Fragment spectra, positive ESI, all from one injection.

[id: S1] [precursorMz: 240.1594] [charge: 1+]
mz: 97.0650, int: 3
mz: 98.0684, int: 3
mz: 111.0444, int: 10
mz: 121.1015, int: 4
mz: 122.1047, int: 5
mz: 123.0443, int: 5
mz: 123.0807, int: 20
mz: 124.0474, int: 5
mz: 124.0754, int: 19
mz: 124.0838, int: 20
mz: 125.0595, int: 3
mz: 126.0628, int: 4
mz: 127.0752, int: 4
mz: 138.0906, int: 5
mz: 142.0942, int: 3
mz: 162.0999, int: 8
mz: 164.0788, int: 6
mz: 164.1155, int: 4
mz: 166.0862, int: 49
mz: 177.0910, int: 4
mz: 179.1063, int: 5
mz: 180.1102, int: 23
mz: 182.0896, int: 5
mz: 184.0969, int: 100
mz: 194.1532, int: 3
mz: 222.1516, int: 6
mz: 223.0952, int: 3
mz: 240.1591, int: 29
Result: Fragment formulas: 184.0969 C9H14NO3+, 166.0862 C9H12NO2+, 124.0754 C7H10NO+. C13H22NO3+; most likely C13H21NO3 as [M+H]+. No structure assigned. Retention 6.5 min.

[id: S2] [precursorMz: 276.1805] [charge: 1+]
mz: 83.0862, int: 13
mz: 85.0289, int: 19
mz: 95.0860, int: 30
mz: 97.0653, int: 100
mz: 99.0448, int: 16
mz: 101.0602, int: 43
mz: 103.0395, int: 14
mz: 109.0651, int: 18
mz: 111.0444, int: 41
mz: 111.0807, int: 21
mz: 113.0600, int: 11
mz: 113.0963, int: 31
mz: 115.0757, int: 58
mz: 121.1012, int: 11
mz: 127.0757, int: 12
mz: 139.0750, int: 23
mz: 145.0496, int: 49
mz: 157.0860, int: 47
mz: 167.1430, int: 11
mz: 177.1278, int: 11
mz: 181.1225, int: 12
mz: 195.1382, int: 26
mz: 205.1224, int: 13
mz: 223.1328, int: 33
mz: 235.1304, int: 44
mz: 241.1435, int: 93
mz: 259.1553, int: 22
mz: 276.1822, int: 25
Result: Fragments: 241.1435 C13H21O4+, 97.0653 C6H9O+. The ion is C13H26NO5+. Retention 6.6 min.

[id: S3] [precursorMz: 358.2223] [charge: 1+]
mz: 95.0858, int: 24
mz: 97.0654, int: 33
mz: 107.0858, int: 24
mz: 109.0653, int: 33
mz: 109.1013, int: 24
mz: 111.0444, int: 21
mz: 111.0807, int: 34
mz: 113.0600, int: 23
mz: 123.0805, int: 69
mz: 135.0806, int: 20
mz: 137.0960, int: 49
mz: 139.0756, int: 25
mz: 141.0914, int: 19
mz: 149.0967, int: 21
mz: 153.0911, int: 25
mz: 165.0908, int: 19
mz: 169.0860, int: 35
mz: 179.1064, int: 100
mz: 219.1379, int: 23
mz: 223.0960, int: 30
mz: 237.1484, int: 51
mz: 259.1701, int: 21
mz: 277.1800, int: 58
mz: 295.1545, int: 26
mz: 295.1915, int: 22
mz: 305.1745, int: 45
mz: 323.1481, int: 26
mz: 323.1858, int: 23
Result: Assigned ions: 305.1745 C18H25O4+, 277.1800 C17H25O3+, 237.1484 C14H21O3+, 179.1064 C11H15O2+. C18H32NO6+; most likely C18H28O6 as [M+NH4]+. No structure assigned. Retention 6.6 min.

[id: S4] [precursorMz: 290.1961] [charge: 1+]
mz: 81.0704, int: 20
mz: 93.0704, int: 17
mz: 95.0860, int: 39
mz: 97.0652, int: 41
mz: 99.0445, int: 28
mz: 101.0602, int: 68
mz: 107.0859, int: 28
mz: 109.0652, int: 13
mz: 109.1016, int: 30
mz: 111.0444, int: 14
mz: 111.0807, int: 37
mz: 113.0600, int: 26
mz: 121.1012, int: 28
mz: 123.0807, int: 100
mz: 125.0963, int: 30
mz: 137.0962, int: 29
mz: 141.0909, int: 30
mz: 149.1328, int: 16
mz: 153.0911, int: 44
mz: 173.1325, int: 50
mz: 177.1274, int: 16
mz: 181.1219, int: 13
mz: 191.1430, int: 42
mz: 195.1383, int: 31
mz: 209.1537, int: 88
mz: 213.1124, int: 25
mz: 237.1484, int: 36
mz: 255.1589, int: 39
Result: Fragment formulas: 209.1537 C13H21O2+, 173.1325 C13H17+, 101.0602 C5H9O2+. C14H28NO5+; most likely C14H24O5 as [M+NH4]+. No structure assigned. Retention 6.6 min.

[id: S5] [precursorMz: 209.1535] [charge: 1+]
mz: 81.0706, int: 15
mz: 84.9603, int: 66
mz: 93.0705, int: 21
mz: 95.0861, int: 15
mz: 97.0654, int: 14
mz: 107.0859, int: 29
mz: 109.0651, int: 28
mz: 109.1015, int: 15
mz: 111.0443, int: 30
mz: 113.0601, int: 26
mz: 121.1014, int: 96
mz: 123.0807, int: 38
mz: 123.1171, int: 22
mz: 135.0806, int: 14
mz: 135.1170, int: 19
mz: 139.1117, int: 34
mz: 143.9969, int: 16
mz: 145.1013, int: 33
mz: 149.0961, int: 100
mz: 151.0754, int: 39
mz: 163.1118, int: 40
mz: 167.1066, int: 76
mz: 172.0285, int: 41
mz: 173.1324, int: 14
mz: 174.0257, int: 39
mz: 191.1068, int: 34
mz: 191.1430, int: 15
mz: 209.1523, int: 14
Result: The ion is C13H21O2+. Retention 6.6 min.

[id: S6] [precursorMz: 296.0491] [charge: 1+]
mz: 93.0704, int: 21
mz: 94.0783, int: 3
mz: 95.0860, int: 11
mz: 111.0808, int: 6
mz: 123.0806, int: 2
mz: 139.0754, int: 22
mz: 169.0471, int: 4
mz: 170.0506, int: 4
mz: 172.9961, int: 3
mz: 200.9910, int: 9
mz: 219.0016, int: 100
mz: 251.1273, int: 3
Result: Main product ions: 219.0016 C8H12BrO2+, 200.9910 C8H10BrO+, 111.0808 C7H11O+, 95.0860 C7H11+, 93.0704 C7H9+. C10H19BrNO4+; most likely C10H15BrO4 as [M+NH4]+. No structure assigned. Retention 6.7 min.

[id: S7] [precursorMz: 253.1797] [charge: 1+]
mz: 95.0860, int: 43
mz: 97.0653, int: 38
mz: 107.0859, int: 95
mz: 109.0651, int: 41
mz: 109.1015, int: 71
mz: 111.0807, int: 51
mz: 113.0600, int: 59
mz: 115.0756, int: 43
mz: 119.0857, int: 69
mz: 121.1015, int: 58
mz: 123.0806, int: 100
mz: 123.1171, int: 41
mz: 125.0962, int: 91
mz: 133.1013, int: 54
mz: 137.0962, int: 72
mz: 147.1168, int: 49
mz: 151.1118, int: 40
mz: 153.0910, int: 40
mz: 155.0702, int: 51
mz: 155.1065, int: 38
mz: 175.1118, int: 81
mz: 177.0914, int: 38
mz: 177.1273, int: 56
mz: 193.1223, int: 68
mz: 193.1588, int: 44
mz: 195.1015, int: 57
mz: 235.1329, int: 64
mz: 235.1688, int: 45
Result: Fragment formulas: 125.0962 C8H13O+, 107.0859 C8H11+. The ion is C15H25O3+. Retention 6.7 min.

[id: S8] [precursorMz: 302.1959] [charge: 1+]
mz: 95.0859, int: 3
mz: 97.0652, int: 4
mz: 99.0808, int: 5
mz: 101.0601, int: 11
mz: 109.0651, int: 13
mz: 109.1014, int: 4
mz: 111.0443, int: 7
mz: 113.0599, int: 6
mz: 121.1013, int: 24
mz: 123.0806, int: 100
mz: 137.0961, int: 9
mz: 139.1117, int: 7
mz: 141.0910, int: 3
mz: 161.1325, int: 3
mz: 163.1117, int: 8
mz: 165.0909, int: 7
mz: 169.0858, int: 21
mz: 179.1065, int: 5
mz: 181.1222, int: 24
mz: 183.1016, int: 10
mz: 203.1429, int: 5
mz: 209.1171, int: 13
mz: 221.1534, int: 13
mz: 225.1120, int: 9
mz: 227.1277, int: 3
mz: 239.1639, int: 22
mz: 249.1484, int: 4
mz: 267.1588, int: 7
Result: C15H28NO5+; most likely C15H24O5 as [M+NH4]+. No structure assigned. Retention 6.7 min.

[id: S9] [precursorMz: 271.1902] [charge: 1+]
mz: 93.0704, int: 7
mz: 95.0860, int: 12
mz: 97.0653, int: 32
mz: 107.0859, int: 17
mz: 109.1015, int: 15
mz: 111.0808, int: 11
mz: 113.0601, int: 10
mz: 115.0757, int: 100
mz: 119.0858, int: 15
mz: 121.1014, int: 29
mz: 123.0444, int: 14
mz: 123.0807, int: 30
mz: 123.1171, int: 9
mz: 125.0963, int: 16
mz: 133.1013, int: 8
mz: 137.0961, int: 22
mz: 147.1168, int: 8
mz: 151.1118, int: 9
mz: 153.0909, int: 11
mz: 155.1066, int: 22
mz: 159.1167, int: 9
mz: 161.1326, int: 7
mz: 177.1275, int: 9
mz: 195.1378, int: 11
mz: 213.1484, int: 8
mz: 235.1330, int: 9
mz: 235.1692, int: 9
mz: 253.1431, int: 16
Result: C15H27O4+; most likely C15H26O4 as [M+H]+. No structure assigned. Retention 6.7 min.

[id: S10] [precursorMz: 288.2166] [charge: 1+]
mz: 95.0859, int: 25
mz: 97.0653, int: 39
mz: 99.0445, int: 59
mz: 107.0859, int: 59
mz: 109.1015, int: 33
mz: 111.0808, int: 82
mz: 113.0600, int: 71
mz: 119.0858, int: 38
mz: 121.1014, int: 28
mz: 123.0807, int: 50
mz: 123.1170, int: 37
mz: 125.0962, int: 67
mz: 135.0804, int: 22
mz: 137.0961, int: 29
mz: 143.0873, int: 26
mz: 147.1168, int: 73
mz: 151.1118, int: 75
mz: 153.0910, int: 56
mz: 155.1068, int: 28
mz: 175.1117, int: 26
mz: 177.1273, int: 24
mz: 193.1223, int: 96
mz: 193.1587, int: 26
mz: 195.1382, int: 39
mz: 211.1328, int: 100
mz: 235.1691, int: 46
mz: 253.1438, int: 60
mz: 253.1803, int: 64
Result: Fragment formulas: 211.1328 C12H19O3+, 193.1223 C12H17O2+. C15H30NO4+; most likely C15H26O4 as [M+NH4]+. No structure assigned. Retention 6.7 min.

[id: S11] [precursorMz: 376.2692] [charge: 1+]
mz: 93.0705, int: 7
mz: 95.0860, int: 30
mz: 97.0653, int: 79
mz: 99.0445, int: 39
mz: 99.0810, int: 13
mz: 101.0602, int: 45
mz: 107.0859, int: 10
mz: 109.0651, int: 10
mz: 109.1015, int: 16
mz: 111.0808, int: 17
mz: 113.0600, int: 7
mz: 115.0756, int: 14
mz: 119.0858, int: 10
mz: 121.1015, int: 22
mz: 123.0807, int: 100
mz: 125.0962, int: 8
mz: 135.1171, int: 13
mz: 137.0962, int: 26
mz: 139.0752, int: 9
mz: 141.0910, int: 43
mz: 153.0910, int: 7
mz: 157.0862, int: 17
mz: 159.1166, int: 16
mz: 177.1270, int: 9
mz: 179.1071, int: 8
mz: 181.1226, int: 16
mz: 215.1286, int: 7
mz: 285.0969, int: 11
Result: Fragments: 141.0910 C8H13O2+, 101.0602 C5H9O2+, 99.0445 C5H7O2+, 97.0653 C6H9O+. C19H38NO6+; most likely C19H34O6 as [M+NH4]+. No structure assigned. Retention 6.8 min.

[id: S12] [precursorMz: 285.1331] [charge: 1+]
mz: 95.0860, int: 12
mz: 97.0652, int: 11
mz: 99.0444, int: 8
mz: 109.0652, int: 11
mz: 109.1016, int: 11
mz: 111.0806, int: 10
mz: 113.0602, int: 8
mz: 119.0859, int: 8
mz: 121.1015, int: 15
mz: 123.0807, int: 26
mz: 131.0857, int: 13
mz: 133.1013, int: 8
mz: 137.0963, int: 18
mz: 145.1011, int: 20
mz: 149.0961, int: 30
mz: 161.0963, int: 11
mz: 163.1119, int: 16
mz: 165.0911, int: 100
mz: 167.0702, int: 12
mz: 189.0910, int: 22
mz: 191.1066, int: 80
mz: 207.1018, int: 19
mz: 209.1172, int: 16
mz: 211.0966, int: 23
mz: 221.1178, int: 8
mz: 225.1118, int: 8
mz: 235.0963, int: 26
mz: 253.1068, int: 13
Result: C14H21O6+; most likely C14H20O6 as [M+H]+. No structure assigned. Retention 6.8 min.

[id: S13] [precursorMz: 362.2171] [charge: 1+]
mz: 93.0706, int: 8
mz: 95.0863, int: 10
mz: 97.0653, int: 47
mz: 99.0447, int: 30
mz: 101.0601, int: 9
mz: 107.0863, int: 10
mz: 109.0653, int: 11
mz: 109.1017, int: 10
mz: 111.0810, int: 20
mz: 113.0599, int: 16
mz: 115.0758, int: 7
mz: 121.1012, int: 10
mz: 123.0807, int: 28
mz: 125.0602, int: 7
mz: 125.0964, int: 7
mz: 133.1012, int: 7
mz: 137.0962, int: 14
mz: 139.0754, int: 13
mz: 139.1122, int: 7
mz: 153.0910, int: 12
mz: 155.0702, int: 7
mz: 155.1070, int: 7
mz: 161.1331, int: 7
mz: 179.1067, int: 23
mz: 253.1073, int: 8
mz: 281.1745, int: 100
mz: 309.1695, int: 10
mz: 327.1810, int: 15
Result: C17H32NO7+; most likely C17H28O7 as [M+NH4]+. No structure assigned. Retention 6.8 min.

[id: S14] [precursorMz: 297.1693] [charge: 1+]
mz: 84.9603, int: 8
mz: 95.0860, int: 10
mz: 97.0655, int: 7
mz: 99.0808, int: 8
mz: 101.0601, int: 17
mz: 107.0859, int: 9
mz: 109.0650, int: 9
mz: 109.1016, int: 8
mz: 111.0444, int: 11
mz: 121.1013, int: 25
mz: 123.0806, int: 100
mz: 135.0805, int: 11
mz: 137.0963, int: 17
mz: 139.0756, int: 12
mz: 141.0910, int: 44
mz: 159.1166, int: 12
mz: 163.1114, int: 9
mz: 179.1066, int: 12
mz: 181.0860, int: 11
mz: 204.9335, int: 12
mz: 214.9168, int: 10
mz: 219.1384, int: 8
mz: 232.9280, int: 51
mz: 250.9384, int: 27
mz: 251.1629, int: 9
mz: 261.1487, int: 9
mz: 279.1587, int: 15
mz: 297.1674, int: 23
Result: Assigned ions: 279.1587 C16H23O4+, 181.0860 C10H13O3+, 179.1066 C11H15O2+, 159.1166 C12H15+, 141.0910 C8H13O2+, 101.0601 C5H9O2+. The ion is C16H25O5+. Retention 6.8 min.

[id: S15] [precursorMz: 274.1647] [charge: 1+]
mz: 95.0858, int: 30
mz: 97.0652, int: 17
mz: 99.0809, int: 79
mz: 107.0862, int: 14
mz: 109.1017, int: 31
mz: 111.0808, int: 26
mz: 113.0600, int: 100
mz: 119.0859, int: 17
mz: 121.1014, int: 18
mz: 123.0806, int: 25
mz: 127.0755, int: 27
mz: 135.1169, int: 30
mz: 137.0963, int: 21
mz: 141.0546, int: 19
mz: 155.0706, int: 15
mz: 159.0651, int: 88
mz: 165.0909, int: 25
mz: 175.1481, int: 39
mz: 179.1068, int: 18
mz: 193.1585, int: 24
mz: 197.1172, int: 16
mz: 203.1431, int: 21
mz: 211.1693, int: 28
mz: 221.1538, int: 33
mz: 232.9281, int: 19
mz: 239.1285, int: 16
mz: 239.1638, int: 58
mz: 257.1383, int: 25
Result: Peaks explained: 159.0651 C7H11O4+, 113.0600 C6H9O2+, 109.1017 C8H13+, 99.0809 C6H11O+. C13H24NO5+; most likely C13H20O5 as [M+NH4]+. No structure assigned. Retention 6.8 min.

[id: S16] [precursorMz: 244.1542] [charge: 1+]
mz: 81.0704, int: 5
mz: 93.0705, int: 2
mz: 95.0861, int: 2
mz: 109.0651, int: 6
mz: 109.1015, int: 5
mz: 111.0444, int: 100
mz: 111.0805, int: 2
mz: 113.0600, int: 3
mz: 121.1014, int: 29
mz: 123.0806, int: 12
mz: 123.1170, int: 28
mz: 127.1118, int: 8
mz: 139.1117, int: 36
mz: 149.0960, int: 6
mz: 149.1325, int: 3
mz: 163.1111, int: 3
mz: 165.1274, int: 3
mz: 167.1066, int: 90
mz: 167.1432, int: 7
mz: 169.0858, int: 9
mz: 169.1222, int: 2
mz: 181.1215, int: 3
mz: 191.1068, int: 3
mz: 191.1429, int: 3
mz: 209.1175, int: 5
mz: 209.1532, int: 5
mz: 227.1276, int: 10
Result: The ion is C12H22NO4+. Retention 6.9 min.

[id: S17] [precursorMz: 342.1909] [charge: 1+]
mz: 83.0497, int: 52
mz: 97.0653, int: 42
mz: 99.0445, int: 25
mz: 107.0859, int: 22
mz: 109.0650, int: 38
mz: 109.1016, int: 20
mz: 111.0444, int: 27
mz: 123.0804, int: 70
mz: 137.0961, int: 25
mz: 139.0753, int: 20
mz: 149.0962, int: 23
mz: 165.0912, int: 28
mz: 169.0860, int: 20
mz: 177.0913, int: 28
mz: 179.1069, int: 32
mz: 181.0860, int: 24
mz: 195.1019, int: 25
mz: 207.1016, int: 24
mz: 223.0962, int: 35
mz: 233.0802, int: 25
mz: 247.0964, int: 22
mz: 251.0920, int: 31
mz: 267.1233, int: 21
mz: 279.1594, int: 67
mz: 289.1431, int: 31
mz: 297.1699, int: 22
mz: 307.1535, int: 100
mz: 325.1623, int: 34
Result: Fragment formulas: 307.1535 C17H23O5+, 279.1594 C16H23O4+. C17H28NO6+; most likely C17H24O6 as [M+NH4]+. No structure assigned. Retention 6.9 min.

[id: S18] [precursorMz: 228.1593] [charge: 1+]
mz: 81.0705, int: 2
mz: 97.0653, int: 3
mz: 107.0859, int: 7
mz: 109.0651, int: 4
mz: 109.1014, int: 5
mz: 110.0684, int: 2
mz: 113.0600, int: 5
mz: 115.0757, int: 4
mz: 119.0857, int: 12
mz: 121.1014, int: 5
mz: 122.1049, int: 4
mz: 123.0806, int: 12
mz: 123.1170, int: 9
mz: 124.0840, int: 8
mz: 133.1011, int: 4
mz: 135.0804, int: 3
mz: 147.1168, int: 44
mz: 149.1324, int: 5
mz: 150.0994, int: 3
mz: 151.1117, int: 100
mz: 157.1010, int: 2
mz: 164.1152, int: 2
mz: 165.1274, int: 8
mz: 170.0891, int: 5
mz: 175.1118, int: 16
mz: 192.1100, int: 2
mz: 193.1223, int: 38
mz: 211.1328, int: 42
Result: The ion is C12H22NO3+. Retention 6.9 min.

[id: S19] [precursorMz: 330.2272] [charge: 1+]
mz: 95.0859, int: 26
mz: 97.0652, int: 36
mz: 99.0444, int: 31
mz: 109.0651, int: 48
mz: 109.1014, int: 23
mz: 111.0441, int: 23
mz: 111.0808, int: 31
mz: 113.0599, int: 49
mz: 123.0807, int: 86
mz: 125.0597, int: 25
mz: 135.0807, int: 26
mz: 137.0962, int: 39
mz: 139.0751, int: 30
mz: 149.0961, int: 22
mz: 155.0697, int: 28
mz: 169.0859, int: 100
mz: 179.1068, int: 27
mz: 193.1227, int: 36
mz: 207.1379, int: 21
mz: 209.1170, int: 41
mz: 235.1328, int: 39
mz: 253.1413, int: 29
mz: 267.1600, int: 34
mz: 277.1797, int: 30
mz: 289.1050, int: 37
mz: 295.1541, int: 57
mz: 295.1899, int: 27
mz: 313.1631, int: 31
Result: C17H32NO5+; most likely C17H28O5 as [M+NH4]+. No structure assigned. Retention 6.9 min.

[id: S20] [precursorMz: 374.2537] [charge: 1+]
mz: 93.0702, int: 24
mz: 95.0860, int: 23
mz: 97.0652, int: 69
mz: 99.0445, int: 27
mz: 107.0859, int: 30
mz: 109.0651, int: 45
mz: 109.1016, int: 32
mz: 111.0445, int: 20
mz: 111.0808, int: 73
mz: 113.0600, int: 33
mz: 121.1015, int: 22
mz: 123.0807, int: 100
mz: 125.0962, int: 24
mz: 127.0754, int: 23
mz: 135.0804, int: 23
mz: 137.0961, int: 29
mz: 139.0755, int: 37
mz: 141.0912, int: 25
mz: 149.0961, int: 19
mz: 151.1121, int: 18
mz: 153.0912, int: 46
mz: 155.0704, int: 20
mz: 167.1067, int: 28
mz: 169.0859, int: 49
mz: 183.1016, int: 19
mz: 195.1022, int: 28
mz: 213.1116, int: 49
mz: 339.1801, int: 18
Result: Main product ions: 169.0859 C9H13O3+, 111.0808 C7H11O+, 97.0652 C6H9O+. C19H36NO6+; most likely C19H32O6 as [M+NH4]+. No structure assigned. Retention 7.0 min.

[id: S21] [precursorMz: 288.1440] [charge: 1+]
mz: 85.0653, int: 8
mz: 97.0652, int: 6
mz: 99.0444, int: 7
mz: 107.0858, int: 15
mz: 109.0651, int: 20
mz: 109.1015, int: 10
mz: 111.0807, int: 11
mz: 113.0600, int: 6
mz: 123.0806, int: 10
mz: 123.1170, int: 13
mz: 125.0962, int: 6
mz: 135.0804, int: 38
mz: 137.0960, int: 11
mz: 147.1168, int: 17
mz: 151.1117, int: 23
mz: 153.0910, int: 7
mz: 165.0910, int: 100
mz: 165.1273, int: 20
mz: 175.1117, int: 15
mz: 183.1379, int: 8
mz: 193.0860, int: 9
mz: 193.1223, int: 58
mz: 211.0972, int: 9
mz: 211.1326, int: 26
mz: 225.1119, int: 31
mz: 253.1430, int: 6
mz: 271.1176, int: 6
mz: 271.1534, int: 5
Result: Peaks explained: 193.1223 C12H17O2+, 165.0910 C10H13O2+, 135.0804 C9H11O+. The ion is C13H22NO6+. Retention 7.0 min.

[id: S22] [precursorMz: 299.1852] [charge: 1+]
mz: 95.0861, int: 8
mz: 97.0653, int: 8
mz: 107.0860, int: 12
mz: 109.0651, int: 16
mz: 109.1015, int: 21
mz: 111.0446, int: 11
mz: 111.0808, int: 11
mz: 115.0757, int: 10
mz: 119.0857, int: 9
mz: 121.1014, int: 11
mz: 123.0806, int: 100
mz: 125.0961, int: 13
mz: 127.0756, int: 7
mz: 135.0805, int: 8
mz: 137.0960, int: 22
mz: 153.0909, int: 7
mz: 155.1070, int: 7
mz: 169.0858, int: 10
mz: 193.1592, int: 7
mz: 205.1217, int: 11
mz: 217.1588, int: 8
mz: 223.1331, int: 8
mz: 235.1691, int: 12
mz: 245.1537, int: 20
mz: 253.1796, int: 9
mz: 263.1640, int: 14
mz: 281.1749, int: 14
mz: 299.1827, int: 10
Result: Assigned ions: 245.1537 C16H21O2+, 109.1015 C8H13+. The ion is C16H27O5+. Retention 7.0 min.

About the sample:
Mass spectrometer: Q Exactive
Sample: run type: blank; method: IODA acquisition, positive mode
Project: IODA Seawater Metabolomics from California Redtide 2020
